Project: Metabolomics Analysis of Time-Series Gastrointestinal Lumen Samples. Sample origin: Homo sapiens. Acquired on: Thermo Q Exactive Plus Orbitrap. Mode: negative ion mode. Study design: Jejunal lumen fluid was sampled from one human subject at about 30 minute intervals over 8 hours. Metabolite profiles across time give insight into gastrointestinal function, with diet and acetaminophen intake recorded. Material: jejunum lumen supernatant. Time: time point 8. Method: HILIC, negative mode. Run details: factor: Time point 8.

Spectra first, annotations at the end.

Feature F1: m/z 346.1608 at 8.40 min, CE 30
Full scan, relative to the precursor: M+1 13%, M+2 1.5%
(71.012 8) C3H3O2-, (74.023 13) C2H4NO2-, (88.039 9) C3H6NO2-, (113.034 28) C4H5N2O2-, (115.002 30) C4H3O4-, (132.029 9) C4H6NO4-, (166.086 27) C9H12NO2- loss of C5H12N2O5, (169.097 27) C8H13N2O2- loss of C6H11NO5, (179.118 15) C10H15N2O- loss of C4H9NO6, (186.123 79) C8H16N3O2- loss of C6H8O5, (187.107 35) C8H15N2O3- loss of C6H9NO4, (205.098 12) C11H13N2O2- loss of C3H11NO5, (223.108 15) C11H15N2O3- loss of C3H9NO4, (231.134 9) C10H19N2O4- loss of C4H5NO3, (258.144 9) C11H20N3O4- loss of C3H4O3, (267.098 100) C12H15N2O5- loss of C2H9NO2, (284.125 29), (302.135 11) C12H20N3O6- loss of C2H4O, (311.124 40) C14H19N2O6- loss of H2O + NH3, (328.150 43) C14H22N3O6- loss of H2O, (346.159 73) C14H24N3O7- (precursor)
Feature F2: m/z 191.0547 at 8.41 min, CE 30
(57.033 8), (59.012 5) C2H3O2- loss of C5H8O4, (71.012 1) C3H3O2- loss of C4H8O4, (73.014 2), (85.028 75) C4H5O2- loss of C3H6O4, (87.007 11) C3H3O3- loss of C4H8O3, (93.033 2) C6H5O- loss of CH6O5, (99.007 1), (102.947 2), (111.007 25), (111.043 1) C6H7O2- loss of CH4O4, (123.081 12), (127.038 3) C6H7O3- loss of CH2O2 + H2O, (129.018 3), (147.028 2), (173.045 2) C7H9O5- loss of H2O, (191.055 100) C7H11O6- (precursor)
Feature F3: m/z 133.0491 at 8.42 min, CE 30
(57.033 22) C3H5O- loss of C2H4O3, (71.012 32) C3H3O2- loss of C2H6O2, (75.946 12), (87.044 100) C4H7O2- loss of CH2O2, (115.002 54), (133.049 33) C5H9O4- (precursor)
Feature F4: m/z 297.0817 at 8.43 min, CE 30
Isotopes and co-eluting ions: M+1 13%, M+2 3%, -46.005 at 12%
(59.012 4), (68.912 2), (71.012 5) C3H3O2-, (89.023 4) C3H5O3-, (109.004 2), (181.070 100) C6H13O6- loss of C4H4O4, (190.190 2)
Feature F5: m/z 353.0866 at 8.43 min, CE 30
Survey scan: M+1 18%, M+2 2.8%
(93.033 2), (111.007 1), (135.044 9) C8H7O2- from *C=Cc1ccc(O)c(O)c1, (155.033 2) C7H7O4- loss of C9H10O5, (161.023 2) C9H5O3- from *C(=O)C=Cc1ccc(O)c(O)c1, (173.044 16) C7H9O5- from *C1CC(O)(C(=O)O)CC(O)C1O, (179.034 22) C9H7O4- caffeate, (191.055 100) C7H11O6- quinate, (353.087 4) C16H17O9- (precursor)
Feature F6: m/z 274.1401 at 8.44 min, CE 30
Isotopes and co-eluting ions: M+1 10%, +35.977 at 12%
(74.023 4) C2H4NO2-, (88.039 60) C3H6NO2- loss of C8H14N2O3, (141.102 4), (146.031 4), (155.081 23) C7H11N2O2- loss of C4H9NO3, (162.190 4), (175.840 4), (176.982 3), (186.125 4), (200.139 19) C9H18N3O2- loss of C2H2O3, (204.869 3), (244.129 100) C10H18N3O4- loss of CH2O, (274.140 21) C11H20N3O5- (precursor)
Feature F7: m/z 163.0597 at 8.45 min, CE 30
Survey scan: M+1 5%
(56.032 2), (69.033 3) C4H5O- loss of C2H6O4, (71.012 4) C3H3O2- loss of C3H8O3, (73.028 3) C3H5O2- loss of C3H6O3, (82.056 2), (85.028 4) C4H5O2- loss of C2H6O3, (89.931 2), (117.054 44) C5H9O3- loss of CH2O2, (145.049 13) C6H9O4- loss of H2O, (163.060 100) C6H11O5- (precursor)
Feature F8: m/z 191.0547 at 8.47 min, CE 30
(57.033 7), (59.012 5) C2H3O2- loss of C5H8O4, (67.017 1), (72.991 1), (84.020 1), (85.028 73) C4H5O2- loss of C3H6O4, (87.007 12) C3H3O3- loss of C4H8O3, (93.033 3) C6H5O- loss of CH6O5, (99.007 1), (101.059 1), (102.947 6), (103.003 1), (111.007 25), (123.081 6), (127.038 2) C6H7O3- loss of CH2O2 + H2O, (129.018 2), (147.028 2), (173.045 1), (191.055 100) C7H11O6- (precursor)
Feature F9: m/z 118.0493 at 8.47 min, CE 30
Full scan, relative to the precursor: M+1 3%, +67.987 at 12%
(57.002 7), (72.008 38) C2H2NO2- loss of C2H6O, (74.023 100) C2H4NO2- glycinate, (91.935 9), (100.924 8)
Feature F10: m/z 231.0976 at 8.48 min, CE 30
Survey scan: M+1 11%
(71.013 10) C3H3O2- loss of C6H12N2O3, (88.039 15) C3H6NO2- loss of C6H9NO3, (99.924 11), (115.002 30) C4H3O4- loss of C5H12N2O, (115.086 100) C5H11N2O- loss of C4H4O4, (116.070 41) C5H10NO2- loss of C4H5NO3, (184.953 8), (187.108 72) C8H15N2O3- loss of CO2, (187.125 10), (187.941 12), (231.097 83) C9H15N2O5- (precursor)
Feature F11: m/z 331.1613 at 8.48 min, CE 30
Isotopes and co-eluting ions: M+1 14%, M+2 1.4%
(63.885 3), (74.023 26) C2H4NO2-, (86.023 3) C3H4NO2-, (87.055 3) C3H7N2O-, (88.039 5) C3H6NO2-, (101.070 4) C4H9N2O-, (104.033 24) C3H6NO3-, (104.108 3), (110.023 5) C5H4NO2-, (113.071 15) C5H9N2O-, (115.086 38) C5H11N2O-, (127.050 4) C5H7N2O2-, (129.101 3) C6H13N2O-, (145.060 7) C5H9N2O3- loss of C8H14N2O3, (155.081 7) C7H11N2O2- loss of C6H12N2O4, (158.092 4) C6H12N3O2- loss of C7H11NO4, (172.108 18) C7H14N3O2- loss of C6H9NO4, (186.124 4) C8H16N3O2- loss of C5H7NO4, (226.118 5) C10H16N3O3- loss of C3H7NO3, (244.129 27), (257.160 6) C11H21N4O3- loss of C2H2O3, (269.160 27) C12H21N4O3- loss of CH2O3, (286.140 3), (287.135 3), (301.151 78) C12H21N4O5- loss of CH2O, (304.202 3), (307.050 4), (331.161 100) C13H23N4O6- (precursor)
Feature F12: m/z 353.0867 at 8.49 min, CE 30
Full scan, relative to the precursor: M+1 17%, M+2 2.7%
(93.033 2), (135.044 11) C8H7O2- from *C=Cc1ccc(O)c(O)c1, (161.023 2) C9H5O3- from *C(=O)C=Cc1ccc(O)c(O)c1, (173.044 16) C7H9O5- from *C1CC(O)(C(=O)O)CC(O)C1O, (179.034 24) C9H7O4- caffeate, (191.055 100) C7H11O6- quinate, (353.087 5) C16H17O9- (precursor)
Feature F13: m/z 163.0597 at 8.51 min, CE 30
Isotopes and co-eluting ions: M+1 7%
(69.033 3) C4H5O- loss of C2H6O4, (85.028 4) C4H5O2- loss of C2H6O3, (117.054 45) C5H9O3- loss of CH2O2, (145.049 13) C6H9O4- loss of H2O, (161.043 2), (163.060 100) C6H11O5- (precursor)
Feature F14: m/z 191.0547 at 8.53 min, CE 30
(56.022 1), (57.033 6), (59.012 4) C2H3O2- loss of C5H8O4, (71.012 1) C3H3O2- loss of C4H8O4, (72.991 1), (85.028 62) C4H5O2- loss of C3H6O4, (87.007 9) C3H3O3- loss of C4H8O3, (93.033 2) C6H5O- loss of CH6O5, (101.059 1), (102.947 3), (103.003 1), (111.007 23), (111.043 1) C6H7O2- loss of CH4O4, (123.081 1), (127.039 3) C6H7O3- loss of CH2O2 + H2O, (173.044 1) C7H9O5- loss of H2O, (191.055 100) C7H11O6- (precursor)
Feature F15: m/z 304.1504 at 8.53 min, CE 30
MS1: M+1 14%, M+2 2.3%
(74.023 61) C2H4NO2-, (103.049 7) C3H7N2O2-, (129.101 11) C6H13N2O- loss of C6H9NO5, (185.091 9) C8H13N2O3- loss of C4H9NO3, (186.123 47) C8H16N3O2- loss of C4H6O4, (201.087 11) C8H13N2O4- loss of C4H9NO2, (230.113 10) C9H16N3O4- loss of C3H6O2, (260.124 100) C10H18N3O5- loss of C2H4O, (304.150 42) C12H22N3O6- (precursor)
Feature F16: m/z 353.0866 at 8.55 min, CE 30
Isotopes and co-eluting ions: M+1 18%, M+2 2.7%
(93.033 2), (111.007 2), (135.044 11) C8H7O2-, (155.034 2) C7H7O4- loss of C9H10O5, (161.023 2) C9H5O3- loss of C7H12O6, (173.044 20) C7H9O5- loss of C9H8O4, (179.034 30) C9H7O4- loss of C7H10O5, (191.055 100) C7H11O6- loss of C9H6O3, (197.768 3), (353.086 5) C16H17O9- (precursor)
Feature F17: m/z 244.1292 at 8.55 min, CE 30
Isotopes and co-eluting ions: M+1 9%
(83.024 2), (83.060 2), (115.086 27) C5H11N2O- loss of C5H7NO3, (127.050 22) C5H7N2O2- loss of C5H11NO2, (128.034 2) C5H6NO3- loss of C5H12N2O, (145.061 7) C5H9N2O3- loss of C5H9NO, (182.128 57) C9H16N3O- loss of CH2O3, (200.138 12) C9H18N3O2- loss of CO2, (208.108 7) C10H14N3O2- loss of 2 H2O, (226.119 50) C10H16N3O3- loss of H2O, (240.765 2), (244.129 100) C10H18N3O4- (precursor)
Feature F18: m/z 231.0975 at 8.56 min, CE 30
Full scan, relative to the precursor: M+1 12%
(65.952 1), (113.034 9) C4H5N2O2- loss of C5H10O3, (115.087 3), (115.919 2), (116.070 100) C5H10NO2- loss of C4H5NO3, (124.075 2), (126.043 1), (126.054 5) C6H8NO2- loss of C3H7NO3, (126.090 2), (142.086 4), (143.117 2), (151.086 1), (152.070 1), (169.097 13) C8H13N2O2- loss of CH2O3, (187.106 1), (196.060 11) C9H10NO4- loss of H2O + NH3, (213.087 26) C9H13N2O4- loss of H2O, (231.097 6) C9H15N2O5- (precursor)
Feature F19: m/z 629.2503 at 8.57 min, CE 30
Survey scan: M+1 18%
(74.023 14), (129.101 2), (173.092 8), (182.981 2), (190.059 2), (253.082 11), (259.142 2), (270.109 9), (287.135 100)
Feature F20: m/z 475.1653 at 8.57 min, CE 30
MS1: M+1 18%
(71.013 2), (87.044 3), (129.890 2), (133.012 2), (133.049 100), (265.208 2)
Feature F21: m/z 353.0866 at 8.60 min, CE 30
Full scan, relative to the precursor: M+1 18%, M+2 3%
(135.044 10) C8H7O2- from *C=Cc1ccc(O)c(O)c1, (161.023 2) C9H5O3- from *C(=O)C=Cc1ccc(O)c(O)c1, (173.044 17) C7H9O5- from *C1CC(O)(C(=O)O)CC(O)C1O, (179.033 25) C9H7O4- caffeate, (191.055 100) C7H11O6- quinate, (353.087 5) C16H17O9- (precursor)
Feature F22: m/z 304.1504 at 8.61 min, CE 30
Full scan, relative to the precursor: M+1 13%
(72.008 3) C2H2NO2-, (74.023 59) C2H4NO2-, (86.023 3) C3H4NO2-, (104.034 31) C3H6NO3-, (117.065 4) C4H9N2O2- loss of C8H13NO4, (129.101 10) C6H13N2O- loss of C6H9NO5, (141.102 11) C7H13N2O- loss of C5H9NO5, (155.081 11) C7H11N2O2- loss of C5H11NO4, (173.092 3) C7H13N2O3- loss of C5H9NO3, (186.123 31) C8H16N3O2- loss of C4H6O4, (198.123 46) C9H16N3O2- loss of C3H6O4, (199.108 6) C9H15N2O3- loss of C3H7NO3, (216.133 4) C9H18N3O3- loss of C3H4O3, (217.118 5) C9H17N2O4- loss of C3H5NO2, (230.114 54) C9H16N3O4- loss of C3H6O2, (260.123 12) C10H18N3O5- loss of C2H4O, (274.140 61) C11H20N3O5- loss of CH2O, (304.150 100) C12H22N3O6- (precursor)

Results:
F1 (346.1608): C14H24N3O7-; most likely C14H25N3O7 as [M-H]-. No structure assigned. Class: Polypeptides.
Structure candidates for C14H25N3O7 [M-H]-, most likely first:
  Asp-Ile-Thr, CCC(C)C(NC(=O)C(N)CC(=O)O)C(=O)NC(C(=O)O)C(C)O 0.16
  Asp-Leu-Thr, CC(C)CC(NC(=O)C(N)CC(=O)O)C(=O)NC(C(=O)O)C(C)O 0.16
  none of these 0.68
F2 (191.0547): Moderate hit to Quinic acid, O=C(O)C1(O)CC(O)C(O)C(O)C1; C7H12O6 as [M-H]-. The formula is firmer than the structure. Possibly an in-source product of F5.
F3 (133.0491): Ion formula C5H9O4-; adduct and structure open.
F4 (297.0817): Ion formula C10H17O10-; adduct and structure open.
F5 (353.0866): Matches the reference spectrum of Chlorogenic Acid. Formula C16H18O9, ion [M-H]-, structure O=C(C=Cc1ccc(O)c(O)c1)OC1CC(O)(C(=O)O)CC(O)C1O. Stereochemistry is not determined. Compound class: Organic oxygen compounds > Organooxygen compounds.
F6 (274.1401): Ion formula C11H20N3O5-; adduct and structure open. Possibly formed in the source.
F7 (163.0597): Ion formula C6H11O5-; adduct and structure open.
F8 (191.0547): [M-H]- of C7H12O6. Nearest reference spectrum Quinic acid, C1(O)CC(O)(C(=O)O)CC(O)C1O; the fit is partial, so an isomer is as likely. Co-elutes with F5, which gives this ion as a fragment: possibly formed in the source.
F9 (118.0493): Best structure, with high confidence: threonine, CC(O)C(N)C(=O)O (C4H9NO3, [M-H]-). Class: Carboxylic acids and derivatives.
Structure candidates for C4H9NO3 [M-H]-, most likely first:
  threonine, CC(O)C(N)C(=O)O 0.93
  none of these 0.07
F10 (231.0976): Ion formula C9H15N2O5-; adduct and structure open.
F11 (331.1613): C13H23N4O6-; most likely C13H24N4O6 as [M-H]-. No structure assigned. Class: Polypeptides.
Structure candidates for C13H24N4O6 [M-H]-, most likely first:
  CC(NC(=O)CNC(=O)C(N)C(C)C)C(=O)NC(CO)C(=O)O (in silico) 0.22
  none of these 0.78
F12 (353.0867): Neutral formula C16H18O9 ([M-H]-); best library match Chlorogenic Acid, SMILES O=C(C=Cc1ccc(O)c(O)c1)OC1CC(O)(C(=O)O)CC(O)C1O.
F13 (163.0597): Ion formula C6H11O5-; adduct and structure open.
F14 (191.0547): C7H12O6, [M-H]-: Quinic acid or an isomer (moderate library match). O=C(O)C1(O)CC(O)C(O)C(O)C1 May be an in-source fragment of F12.
F15 (304.1504): Ion formula C12H22N3O6-; adduct and structure open.
F16 (353.0866): Chlorogenic Acid, C16H18O9, [M-H]-, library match (level 2). SMILES O=C(C=Cc1ccc(O)c(O)c1)OC1CC(O)(C(=O)O)CC(O)C1O Could also be Cryptochlorogenic acid (O=C(C=Cc1ccc(O)c(O)c1)OC1C(O)CC(O)(C(=O)O)CC1O). Class: Organic oxygen compounds > Organooxygen compounds.
F17 (244.1292): Ion formula C10H18N3O4-; adduct and structure open.
F18 (231.0975): Ion formula C9H15N2O5-; adduct and structure open. Class: Carboxylic acids and derivatives.
F19 (629.2503): Not annotated.
F20 (475.1653): No annotation.
F21 (353.0866): C16H18O9, seen as [M-H]-. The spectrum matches Chlorogenic Acid, O=C(C=Cc1ccc(O)c(O)c1)OC1CC(O)(C(=O)O)CC(O)C1O (MSI level 2).
F22 (304.1504): Ion formula C12H22N3O6-; adduct and structure open. Class: Polypeptides.
